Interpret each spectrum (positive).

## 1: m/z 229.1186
229.119 14 C10H17N2O4+ precursor
211.108 4 C10H15N2O3+ (loss of H2O)
184.116 12
183.113 100 C9H15N2O2+ (loss of CH2O2)
169.086 11
155.118 8 C8H15N2O+ (loss of C2H2O3)
151.075 9
138.091 10 C8H12NO+ (loss of C2H5NO3)
130.123 2
125.060 3
123.081 2
119.090 4
118.086 64 C5H12NO2+
116.071 12 C5H10NO2+
97.065 3
86.097 8 C5H12N+
85.048 4
84.045 70 C4H6NO+
Interpretation: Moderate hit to Pyroglutamylvaline, CC(C)C(NC(=O)C1CCC(=O)N1)C(=O)O; C10H16N2O4 as [M+H]+. The formula is firmer than the structure. It comes off at 1.0 min.

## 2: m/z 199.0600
181.088 6
181.052 7
171.086 9
164.073 10
155.070 29 C8H11O3+ (loss of CO2)
154.088 6
153.091 12
143.070 7 C7H11O3+ (loss of C2O2)
141.093 7
141.053 8
140.047 100 C7H8O3+•
139.075 9
138.128 7
136.075 5
135.082 8
127.076 5 C7H11O2+ (loss of C2O3)
123.044 20 C7H7O2+ (loss of C2H4O3)
111.082 5
111.044 5 C6H7O2+ (loss of C3H4O3)
109.065 11 C7H9O+ (loss of C2H2O4)
107.087 5
99.081 7 C6H11O+ (loss of C3O4)
99.044 8 C5H7O2+
97.065 7 C6H9O+
95.086 6
95.050 42 C6H7O+
93.070 8 C7H9+
81.070 6 C6H9+
Interpretation: Composition C9H11O5+; not identified further. Class: Benzene and substituted derivatives. It comes off at 1.0 min.

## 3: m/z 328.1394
311.136 33 C15H21NO6+•
310.129 100 C15H20NO6+ (loss of H2O)
293.123 18
292.118 72 C15H18NO5+ (loss of 2 H2O)
265.130 12
264.128 48
244.101 12
215.063 25
178.089 41
167.072 9
166.086 33 C9H12NO2+
139.052 9
133.086 23
132.081 44 C9H10N+
128.072 10
127.040 9 C6H7O3+
121.041 9
120.081 32 C8H10N+
120.066 19 C4H10NO3+
117.019 53 C4H5O4+
116.072 21
99.046 13
97.030 13
95.051 13
89.060 32 C4H9O2+
88.040 10 C3H6NO2+
84.082 11
81.071 9
Interpretation: C15H22NO7+; most likely C15H21NO7 as [M+H]+. No structure assigned. It comes off at 0.7 min.
Possible structures for C15H21NO7 [M+H]+ (probability): O=CC(NC(Cc1ccccc1)C(=O)O)C(O)C(O)C(O)CO (10%) | none of these (90%)

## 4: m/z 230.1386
230.142 39
213.115 11
195.117 20
195.103 12
177.091 9 C11H13O2+ (loss of 2 H2O + NH3)
175.097 47 C8H15O4+ (loss of C3H5N)
174.112 49 C8H16NO3+ (loss of C3H4O)
171.065 14 C8H11O4+ (loss of C3H9N)
157.106 11
157.086 27 C8H13O3+ (loss of C3H7NO)
156.102 100 C8H14NO2+ (loss of C3H6O2)
153.091 14 C9H13O2+ (loss of C2H7NO2)
140.079 11
139.075 99 C8H11O2+ (loss of C3H9NO2)
138.091 19
135.080 22 C9H11O+ (loss of C2H9NO3)
128.107 40
125.060 10 C7H9O2+
121.066 10
111.081 73 C7H11O+
111.044 15 C6H7O2+
110.097 12
107.086 10 C8H11+
95.086 25 C7H11+
93.070 20 C7H9+
86.097 20
85.066 10
83.086 55 C6H11+
Interpretation: Composition C11H20NO4+; not identified further. It comes off at 1.7 min.

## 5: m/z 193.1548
193.155 77 C8H21N2O3+ precursor
176.071 3
161.059 4
153.055 3
149.096 3
149.060 3
147.092 9
135.080 4
135.044 11
133.106 7
133.086 8
133.065 4
132.102 100 C6H14NO2+ (loss of C2H7NO)
124.039 4
120.081 4
118.047 4
109.959 2
107.960 3
107.086 3
107.050 2
105.070 5 C8H9+ (loss of H12N2O3)
98.060 2
91.055 3
89.060 31 C4H9O2+
88.076 44 C4H10NO+
87.045 3
86.061 3
83.050 2
Interpretation: C8H21N2O3+; most likely C8H20N2O3 as [M+H]+. No structure assigned. It comes off at 0.9 min.

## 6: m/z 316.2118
316.212 51 C16H30NO5+ precursor
184.170 2
128.107 4
124.120 3
123.117 22 C9H15+
115.039 4 C5H7O3+
103.095 6
102.092 100 C5H12NO+
84.081 4
81.070 6 C6H9+
Interpretation: C16H30NO5+; most likely C16H29NO5 as [M+H]+. No structure assigned. Class: Fatty Acyls. It comes off at 1.8 min.
Possible structures for C16H29NO5 [M+H]+ (probability): COC(=O)CCC(=O)OCCN1C(C)(C)CC(O)CC1(C)C (11%) | CC1(C)CC(OC(=O)CCCC(=O)O)CC(C)(C)N1CCO (in silico) (3%) | COC(=O)CCC(=O)OC1CC(C)(C)N(CCO)C(C)(C)C1 (in silico) (3%) | none of these (83%)

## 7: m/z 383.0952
383.095 100 C15H20NaO10+ precursor
305.157 12
252.074 1
242.998 2
225.038 11 C8H10NaO6+
224.046 1
223.039 10
222.077 1
221.042 10 C9H10NaO5+
217.078 1
207.029 1 C10H7O5+
205.032 1 C5H10NaO7+
185.042 20 C6H10NaO5+
184.075 2
183.102 4 C10H15O3+
143.107 1 C8H15O2+
140.070 5
139.051 2
136.077 2
128.071 1
127.040 1
123.082 1
120.082 1
116.072 2
114.056 2
104.108 1
99.046 1
85.030 2
Interpretation: C15H20NaO10+; most likely C15H20O10 as [M+Na]+. No structure assigned. It comes off at 1.0 min.
Possible structures for C15H20O10 [M+Na]+ (probability): Glucosyringic acid, COc1cc(C(=O)O)cc(OC)c1OC1OC(CO)C(O)C(O)C1O (6%) | Benzoic acid + 1O, 2MeO, O-Hex, COc1cc(C(=O)OC2OC(CO)C(O)C(O)C2O)cc(OC)c1O (6%) | none of these (88%)

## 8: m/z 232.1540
232.158 49
215.089 32
215.059 10
199.097 9
188.133 20
186.149 11 C10H20NO2+ (loss of CH2O2)
186.113 8 C9H16NO3+ (loss of C2H6O)
181.088 8
174.112 29 C8H16NO3+ (loss of C3H6O)
173.081 19 C8H13O4+ (loss of C3H9N)
141.057 7
132.029 67 C4H6NO4+
128.107 10 C7H14NO+
113.060 12 C6H9O2+
102.056 8
99.081 8 C6H11O+
99.045 11
97.065 8 C6H9O+
95.061 9
95.050 10 C6H7O+
94.066 12 C6H8N+
88.040 9 C3H6NO2+
86.097 30 C5H12N+
86.024 26 C3H4NO2+
85.066 7
85.029 100 C4H5O2+
81.070 12 C6H9+
76.040 7 C2H6NO2+
Interpretation: Composition C11H22NO4+; not identified further. It comes off at 0.8 min.

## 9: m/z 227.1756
227.175 49 C12H23N2O2+ precursor
210.168 4
209.165 28 C12H21N2O+ (loss of H2O)
181.049 3
165.091 5
155.070 3
151.076 2
149.096 2
123.081 8
116.071 3
114.092 2
109.065 3
103.076 4
101.116 7
100.112 100 C6H14N+
86.097 3
85.065 4 C5H9O+
83.086 5 C6H11+
Interpretation: Composition C12H23N2O2+; not identified further. It comes off at 1.4 min.

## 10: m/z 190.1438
190.144 28 C9H20NO3+ precursor
173.136 7
172.133 51 C9H18NO2+ (loss of H2O)
167.977 11
155.107 7 C9H15O2+ (loss of H2O + NH3)
154.123 10 C9H16NO+ (loss of 2 H2O)
149.023 8
145.101 7
144.102 22 C7H14NO2+ (loss of C2H6O)
139.982 7
137.096 12 C9H13O+ (loss of 2 H2O + NH3)
131.126 9
131.086 6
130.123 100 C7H16NO+ (loss of C2H4O2)
126.128 10 C8H16N+ (loss of CH2O2 + H2O)
123.965 5
121.966 8
119.086 8 C9H11+ (loss of H9NO3)
116.966 4
113.116 5
112.112 73 C7H14N+ (loss of C2H6O3)
109.102 9 C8H13+ (loss of CH7NO3)
105.963 6
100.112 5 C6H14N+ (loss of C3H6O3)
95.086 36 C7H11+ (loss of C2H9NO3)
93.070 6 C7H9+ (loss of C2H11NO3)
91.055 17 C7H7+ (loss of C2H13NO3)
88.040 28 C3H6NO2+
Interpretation: C9H20NO3+; most likely C9H19NO3 as [M+H]+. No structure assigned. It comes off at 1.7 min.
Possible structures for C9H19NO3 [M+H]+ (probability): CCCCCC(O)C(N)CC(=O)O (in silico) (13%) | none of these (87%)

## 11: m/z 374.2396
358.216 14
358.112 9
357.212 59 C15H33O9+ (loss of NH3)
315.148 5
241.005 5
207.123 7
195.123 9 C8H19O5+
189.115 6
185.084 6
177.115 10
163.097 8 C7H15O4+
151.097 10 C6H15O4+
145.086 28 C7H13O3+
137.062 5
134.091 4
133.086 72
123.046 5
116.071 11
114.056 5
109.066 5
107.072 6
101.060 39 C5H9O2+
99.045 8 C5H7O2+
95.051 5
90.064 5
89.060 100 C4H9O2+
87.045 14 C4H7O2+
86.097 8
Interpretation: C15H36NO9+; most likely C15H32O9 as [M+NH4]+. No structure assigned. Class: Glycerolipids. It comes off at 1.7 min.
Possible structures for C15H32O9 [M+NH4]+ (probability): 1,3-bis[2-[2-(2-hydroxyethoxy)ethoxy]ethoxy]propan-2-ol, OCCOCCOCCOCC(O)COCCOCCOCCO (10%) | OCCOCCOCCOCCOCC(O)COCCOCCO (in silico) (5%) | none of these (85%)

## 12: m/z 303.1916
277.059 8
259.049 6
240.159 10 C13H22NO3+ (loss of CH5NO2)
209.094 6
195.078 15
187.096 8 C9H15O4+
181.052 8
173.064 9
172.060 100 C7H10NO4+
171.076 9 C7H11N2O3+
165.055 9 C9H9O3+
152.042 7
151.039 58 C8H7O3+
147.044 12 C9H7O2+
145.099 7
144.065 11 C6H10NO3+
141.104 7
139.039 11 C7H7O3+
137.060 11 C8H9O2+
132.029 11 C4H6NO4+
128.072 7
123.044 20 C7H7O2+
116.071 58 C5H10NO2+
115.087 64 C5H11N2O+
114.055 13 C5H8NO2+
111.021 25
102.093 19
97.005 22
Interpretation: C14H27N2O5+; most likely C14H26N2O5 as [M+H]+. No structure assigned. It comes off at 1.1 min.
Possible structures for C14H26N2O5 [M+H]+ (probability): 9-[[(1S)-4-amino-1-carboxybutyl]amino]-9-oxononanoic acid, NCCCC(NC(=O)CCCCCCCC(=O)O)C(=O)O (29%) | none of these (71%)

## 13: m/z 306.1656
306.169 11 C12H24N3O6+ precursor
288.156 15 C12H22N3O5+ (loss of H2O)
270.149 5
230.051 5
229.118 6 C10H17N2O4+ (loss of C2H7NO2)
220.141 5
219.134 47 C9H19N2O4+ (loss of C3H5NO2)
201.123 9 C9H17N2O3+
192.077 7 C9H10N3O2+
183.113 12 C9H15N2O2+
176.075 7
175.071 100 C6H11N2O4+
173.129 19 C8H17N2O2+
157.063 6
155.120 5
148.080 7
147.076 97 C5H11N2O3+
133.107 4
132.102 65 C6H14NO2+
129.066 43 C5H9N2O2+
127.041 4
102.055 47 C4H8NO2+
101.072 5
99.046 4
87.101 4
86.097 66 C5H12N+
85.030 4
84.045 13 C4H6NO+
Interpretation: C12H24N3O6+; most likely C12H23N3O6 as [M+H]+. No structure assigned. Class: Polypeptides. It comes off at 0.6 min.
Possible structures for C12H23N3O6 [M+H]+ (probability): Ser-Ser-Leu, CC(C)CC(NC(=O)C(CO)NC(=O)C(N)CO)C(=O)O (49%) | Ser-Ser-Ile, CCC(C)C(NC(=O)C(CO)NC(=O)C(N)CO)C(=O)O (10%) | none of these (41%)

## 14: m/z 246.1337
246.135 6 C11H20NO5+ precursor
200.128 11 C10H18NO3+ (loss of CH2O2)
187.096 4
133.033 5
132.029 100 C4H6NO4+
104.035 8 C3H6NO3+
102.055 8 C4H8NO2+
99.081 6 C6H11O+
86.024 37 C3H4NO2+
85.029 18 C4H5O2+
76.040 2
Interpretation: C11H20NO5+; most likely C11H19NO5 as [M+H]+. No structure assigned. It comes off at 1.7 min.
Possible structures for C11H19NO5 [M+H]+ (probability): CCCCCC(=O)CC(NCC(=O)O)C(=O)O (in silico) (20%) | none of these (80%)

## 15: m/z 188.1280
188.128 7 C9H18NO3+ precursor
172.135 3
149.025 3
146.060 2
144.102 100 C7H14NO2+ (loss of C2H4O)
143.126 6
142.123 56 C8H16NO+ (loss of CH2O2)
130.123 5 C7H16NO+ (loss of C2H2O2)
128.107 4 C7H14NO+ (loss of C2H4O2)
123.081 3
121.966 4
118.086 7 C5H12NO2+ (loss of C4H6O)
116.117 2
115.112 24 C7H15O+ (loss of C2H3NO2)
115.039 4 C5H7O3+ (loss of C4H11N)
114.128 2
112.112 3
99.081 19 C6H11O+ (loss of C3H7NO2)
97.102 9 C7H13+ (loss of C2H5NO3)
95.086 5 C7H11+ (loss of C2H7NO3)
87.045 4
81.070 3
Interpretation: C9H18NO3+; most likely C9H17NO3 as [M+H]+. No structure assigned. It comes off at 1.7 min.

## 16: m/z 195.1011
195.101 87 C11H15O3+ precursor
179.072 19
178.050 26
177.093 29
153.093 17
153.055 21 C8H9O3+ (loss of C3H6)
151.075 27 C9H11O2+ (loss of C2H4O)
149.096 94 C10H13O+ (loss of CH2O2)
137.098 14
137.060 26 C8H9O2+ (loss of C3H6O)
136.048 14
135.080 57 C9H11O+ (loss of C2H4O2)
135.044 100 C8H7O2+ (loss of C3H8O)
131.087 16
125.036 24
121.101 50 C9H13+ (loss of C2H2O3)
121.065 16 C8H9O+ (loss of C3H6O2)
109.065 31 C7H9O+ (loss of C4H6O2)
107.086 55 C8H11+ (loss of C3H4O3)
107.049 16 C7H7O+ (loss of C4H8O2)
105.070 17 C8H9+ (loss of C3H6O3)
99.044 25 C5H7O2+ (loss of C6H8O)
95.050 27 C6H7O+
93.070 21 C7H9+
91.056 14
89.060 55
81.070 14 C6H9+
79.055 18 C6H7+
Interpretation: Composition C11H15O3+; not identified further. It comes off at 1.5 min.

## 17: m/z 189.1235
171.077 6
167.979 15
167.965 7
149.953 8
144.984 7
144.102 6 C7H14NO2+ (loss of CH3NO)
144.067 12
143.118 55 C7H15N2O+ (loss of CH2O2)
142.123 9
139.982 7
133.106 6
132.102 67 C6H14NO2+ (loss of C2H3NO)
128.072 11
125.061 12
121.966 64
116.967 6
115.039 26 C5H7O3+ (loss of C3H10N2)
105.963 32
102.055 8 C4H8NO2+ (loss of C4H9NO)
100.040 11 C4H6NO2+ (loss of C4H11NO)
99.044 5 C5H7O2+ (loss of C3H10N2O)
98.060 8 C5H8NO+ (loss of C3H9NO2)
95.050 6 C6H7O+ (loss of C2H10N2O2)
87.101 6
87.045 38 C4H7O2+
86.097 100 C5H12N+
86.061 43
81.070 9 C6H9+
Interpretation: C8H17N2O3+; most likely C8H16N2O3 as [M+H]+. No structure assigned. It comes off at 0.7 min.
Possible structures for C8H16N2O3 [M+H]+ (probability): Gly-Leu, CC(C)CC(NC(=O)CN)C(=O)O (28%) | Gly-Ile, CCC(C)C(NC(=O)CN)C(=O)O (7%) | H-Gly-NLE-OH, CCCCC(NC(=O)CN)C(=O)O (4%) | none of these (61%)

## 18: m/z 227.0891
227.089 96 C9H16NaO5+ precursor
209.157 25
169.086 15 C9H13O3+ (loss of H3NaO2)
167.107 13
167.070 33 C9H11O3+ (loss of H5NaO2)
151.112 28
151.075 20 C9H11O2+ (loss of H5NaO3)
149.096 21
135.081 15 C9H11O+ (loss of H5NaO4)
133.101 13
127.076 15 C7H11O2+
125.096 100 C8H13O+
125.060 17 C7H9O2+
123.081 41
121.101 16
121.065 20 C8H9O+
111.081 15 C7H11O+
109.102 26 C8H13+
109.065 31 C7H9O+
107.086 23 C8H11+
105.070 20 C8H9+
99.045 31 C5H7O2+
97.065 14 C6H9O+
95.086 15 C7H11+
95.050 20 C6H7O+
93.070 22 C7H9+
85.065 15 C5H9O+
81.071 19 C6H9+
Interpretation: C9H16NaO5+; most likely C9H16O5 as [M+Na]+. No structure assigned. Another ion of the same compound would help confirm this. It comes off at 1.6 min.

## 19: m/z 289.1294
289.129 100 C14H17N4O3+ precursor
257.111 8
231.084 11
230.081 63 C13H12NO3+ (loss of CH5N3)
230.060 3
212.070 11 C13H10NO2+ (loss of CH7N3O)
200.092 9 C7H12N4O3+•
198.087 5 C8H12N3O3+ (loss of C6H5N)
176.121 10 C12H16O+•
171.102 8
167.109 3
165.057 3
159.080 4 C11H11O+
152.084 3
151.041 3
139.039 21 C7H7O3+
135.044 12 C8H7O2+
133.099 3
131.083 4
123.044 13 C7H7O2+
116.071 10 C5H10NO2+
115.087 4 C5H11N2O+
114.057 3
113.061 3
111.045 4 C6H7O2+
107.087 3
95.051 3
86.098 4
Interpretation: Composition C14H17N4O3+; not identified further. It comes off at 0.8 min.

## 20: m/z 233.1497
233.149 100 C10H21N2O4+ precursor
216.141 4
215.140 4 C10H19N2O3+ (loss of H2O)
199.096 5
197.131 3
174.151 3
172.133 21 C9H18NO2+ (loss of CH3NO2)
157.086 5 C8H13O3+ (loss of C2H8N2O)
155.126 3
155.107 9 C9H15O2+ (loss of CH6N2O2)
154.123 36 C9H16NO+ (loss of CH5NO3)
153.091 2 C9H13O2+ (loss of CH8N2O2)
139.075 5 C8H11O2+ (loss of C2H10N2O2)
137.096 4 C9H13O+ (loss of CH8N2O3)
126.128 3 C8H16N+
115.050 18 C4H7N2O2+
111.081 5 C7H11O+
109.103 5
103.051 5 C3H7N2O2+
98.024 13 C4H4NO2+
97.066 3
95.086 10 C7H11+
95.050 3 C6H7O+
93.070 3 C7H9+
85.040 43 C3H5N2O+
84.045 3 C4H6NO+
83.086 9 C6H11+
81.070 3 C6H9+
Interpretation: Composition C10H21N2O4+; not identified further. It comes off at 1.8 min.

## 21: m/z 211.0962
211.098 54 C11H15O4+ precursor
195.104 33
193.089 59
167.070 100 C9H11O3+ (loss of C2H4O)
165.091 59 C10H13O2+ (loss of CH2O2)
154.088 55
153.093 81
151.075 89 C9H11O2+ (loss of C2H4O2)
149.098 37
149.060 60 C9H9O2+ (loss of C2H6O2)
147.082 32
135.080 41 C9H11O+ (loss of C2H4O3)
125.061 30
123.081 75
121.065 29 C8H9O+ (loss of C3H6O3)
119.087 29
113.023 48 C5H5O3+ (loss of C6H10O)
111.081 28 C7H11O+
109.065 73 C7H9O+
107.086 46 C8H11+
107.050 43 C7H7O+
105.070 43 C8H9+
105.034 30 C7H5O+
99.045 45 C5H7O2+
95.086 47 C7H11+
95.050 44 C6H7O+
93.070 46 C7H9+
81.071 35 C6H9+
Interpretation: Composition C11H15O4+; not identified further. It comes off at 1.6 min.

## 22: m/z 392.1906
261.135 2
258.175 2
231.069 4
217.109 2
214.115 10
213.112 67 C11H17O4+
213.084 2
196.108 3
195.102 24 C11H15O3+
185.081 3
168.074 4
167.073 47 C12H9N+•
167.034 9 C8H7O4+
164.079 3
163.075 26 C10H11O2+
150.027 15
149.023 100 C8H5O3+
139.052 2
137.062 3
135.082 4
107.051 8
95.050 2
85.029 4
Interpretation: Composition C17H30NO9+; not identified further. Class: Organooxygen compounds. It comes off at 1.8 min.

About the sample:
Source: Homo sapiens
Mass spectrometer: Q Exactive
Preparation in this study: Swab extracts analysed by LC-MS/MS on a Q Exactive.
Study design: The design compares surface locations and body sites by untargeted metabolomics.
Sample metadata: material: skin swab
Project: MS Human habitat Group 3
Keywords: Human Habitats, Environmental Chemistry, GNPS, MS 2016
